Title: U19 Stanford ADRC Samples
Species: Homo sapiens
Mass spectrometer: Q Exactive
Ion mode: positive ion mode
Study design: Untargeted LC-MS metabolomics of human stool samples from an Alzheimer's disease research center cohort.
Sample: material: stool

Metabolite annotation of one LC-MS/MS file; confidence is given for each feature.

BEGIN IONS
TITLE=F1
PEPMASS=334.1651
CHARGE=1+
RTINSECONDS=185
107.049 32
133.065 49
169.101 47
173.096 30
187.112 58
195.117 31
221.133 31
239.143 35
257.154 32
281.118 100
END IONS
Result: Composition C18H24NO5+; not identified further.

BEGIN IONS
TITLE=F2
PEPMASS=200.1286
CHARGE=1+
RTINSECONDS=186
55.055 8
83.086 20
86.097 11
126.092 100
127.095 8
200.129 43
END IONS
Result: C10H18NO3+; most likely C10H17NO3 as [M+H]+. No structure assigned.

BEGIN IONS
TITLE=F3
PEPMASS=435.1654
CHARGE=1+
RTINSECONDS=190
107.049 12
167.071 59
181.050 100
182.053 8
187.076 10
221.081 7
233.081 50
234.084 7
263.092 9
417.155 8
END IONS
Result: C22H27O9+; most likely C22H26O9 as [M+H]+. No structure assigned. Class: Furanoid lignans.
Chance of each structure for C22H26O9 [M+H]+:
  Ciwujiatone, COc1cc(C(=O)C2COC(c3cc(OC)c(O)c(OC)c3)C2CO)cc(OC)c1O, p=45%
  COc1cc(C2OCC3C2COC3(O)c2cc(OC)c(O)c(OC)c2)cc(OC)c1O (in silico), p=3%
  not listed, p=52%

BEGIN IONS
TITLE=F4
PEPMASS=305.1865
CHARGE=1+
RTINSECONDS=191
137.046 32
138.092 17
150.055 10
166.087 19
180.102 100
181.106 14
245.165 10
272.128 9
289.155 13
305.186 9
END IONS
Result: Composition C17H25N2O3+; not identified further.

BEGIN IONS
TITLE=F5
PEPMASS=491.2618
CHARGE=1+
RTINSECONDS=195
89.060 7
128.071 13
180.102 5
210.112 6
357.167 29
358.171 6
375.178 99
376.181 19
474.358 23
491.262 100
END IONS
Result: C25H40NaO8+; most likely C25H40O8 as [M+Na]+. No structure assigned.

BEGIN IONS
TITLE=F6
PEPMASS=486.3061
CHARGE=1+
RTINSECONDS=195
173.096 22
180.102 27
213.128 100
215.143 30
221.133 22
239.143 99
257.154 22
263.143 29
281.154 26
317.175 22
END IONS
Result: Composition C25H44NO8+; not identified further.

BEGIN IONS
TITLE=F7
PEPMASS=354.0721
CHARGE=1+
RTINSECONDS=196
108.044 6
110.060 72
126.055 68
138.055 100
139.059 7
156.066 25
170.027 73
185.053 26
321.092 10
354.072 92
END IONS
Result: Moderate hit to 4'-O-Demethyl pantoprazole sulfide, COc1c(CSc2nc3ccc(OC(F)F)cc3[nH]2)[nH]ccc1=O; C15H13F2N3O3S as [M+H]+. The formula is firmer than the structure.

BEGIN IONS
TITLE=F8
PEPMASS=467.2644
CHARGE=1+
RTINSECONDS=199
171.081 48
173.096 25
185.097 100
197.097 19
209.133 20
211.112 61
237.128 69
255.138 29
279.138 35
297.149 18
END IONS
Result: C25H39O8+; most likely C25H38O8 as [M+H]+. No structure assigned.

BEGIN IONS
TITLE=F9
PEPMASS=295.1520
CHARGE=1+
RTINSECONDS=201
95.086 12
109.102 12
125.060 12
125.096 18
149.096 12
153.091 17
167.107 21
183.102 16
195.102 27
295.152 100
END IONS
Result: Composition C14H24NaO5+; not identified further. Another ion of the same compound would help confirm this.

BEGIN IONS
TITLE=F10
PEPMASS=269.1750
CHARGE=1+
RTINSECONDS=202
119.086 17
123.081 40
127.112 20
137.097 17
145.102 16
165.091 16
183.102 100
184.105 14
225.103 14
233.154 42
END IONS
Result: Composition C15H25O4+; not identified further.

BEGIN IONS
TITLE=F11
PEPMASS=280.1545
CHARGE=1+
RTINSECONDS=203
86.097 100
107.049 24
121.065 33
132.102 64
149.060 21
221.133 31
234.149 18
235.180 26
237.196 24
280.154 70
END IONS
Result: Composition C15H22NO4+; not identified further.

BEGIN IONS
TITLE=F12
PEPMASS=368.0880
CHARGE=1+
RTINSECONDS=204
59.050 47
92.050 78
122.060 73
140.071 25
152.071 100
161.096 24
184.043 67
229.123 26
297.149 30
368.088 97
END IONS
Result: Level 4: C16H15F2N3O3S | [M+H]+.

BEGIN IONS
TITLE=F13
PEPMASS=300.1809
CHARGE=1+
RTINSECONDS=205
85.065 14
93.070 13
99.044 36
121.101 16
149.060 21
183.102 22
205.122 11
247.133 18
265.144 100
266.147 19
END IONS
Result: C15H26NO5+; most likely C15H22O5 as [M+NH4]+. No structure assigned.

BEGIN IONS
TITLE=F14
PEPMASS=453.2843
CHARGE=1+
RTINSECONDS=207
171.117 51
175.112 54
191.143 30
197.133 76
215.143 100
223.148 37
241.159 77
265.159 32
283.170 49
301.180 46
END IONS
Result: C25H41O7+; most likely C25H40O7 as [M+H]+. No structure assigned.
Chance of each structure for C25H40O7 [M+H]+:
  CCC(C)(C)C(=O)OC1CC(C)C(O)C2=CC(O)C(C)C(CCC3CC(O)CC(=O)O3)C21, p=9%
  CCC(C)(C)C(=O)OC1CC(CO)C=C2C=CC(C)C(CCC(O)CC(O)CC(=O)O)C21, p=7%
  not listed, p=84%

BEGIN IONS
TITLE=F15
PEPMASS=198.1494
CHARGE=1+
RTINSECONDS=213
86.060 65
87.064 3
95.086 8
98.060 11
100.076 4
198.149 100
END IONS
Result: Composition C11H20NO2+; not identified further. Class: Pyrrolidines.

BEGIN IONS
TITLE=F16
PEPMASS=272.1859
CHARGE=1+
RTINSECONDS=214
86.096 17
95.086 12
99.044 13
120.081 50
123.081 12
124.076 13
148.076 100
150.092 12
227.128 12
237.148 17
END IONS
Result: Composition C14H26NO4+; not identified further.

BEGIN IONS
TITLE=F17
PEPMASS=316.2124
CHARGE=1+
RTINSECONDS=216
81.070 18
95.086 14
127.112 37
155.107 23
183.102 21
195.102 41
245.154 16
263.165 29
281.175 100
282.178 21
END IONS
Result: C16H30NO5+; most likely C16H26O5 as [M+NH4]+. No structure assigned.

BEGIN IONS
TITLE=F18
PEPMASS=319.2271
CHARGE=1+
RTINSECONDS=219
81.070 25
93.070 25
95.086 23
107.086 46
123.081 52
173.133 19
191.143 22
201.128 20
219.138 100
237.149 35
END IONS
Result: Composition C20H31O3+; not identified further.

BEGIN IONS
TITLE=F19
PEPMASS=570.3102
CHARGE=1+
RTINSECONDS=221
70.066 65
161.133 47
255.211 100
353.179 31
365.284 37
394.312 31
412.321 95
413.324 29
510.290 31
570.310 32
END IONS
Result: C29H48NO8S+; most likely C29H47NO8S as [M+H]+. No structure assigned. Class: Steroids and steroid derivatives.

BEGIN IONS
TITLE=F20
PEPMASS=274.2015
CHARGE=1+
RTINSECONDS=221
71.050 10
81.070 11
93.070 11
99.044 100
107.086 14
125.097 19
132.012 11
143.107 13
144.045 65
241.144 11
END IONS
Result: C14H28NO4+; most likely C14H24O4 as [M+NH4]+. No structure assigned.
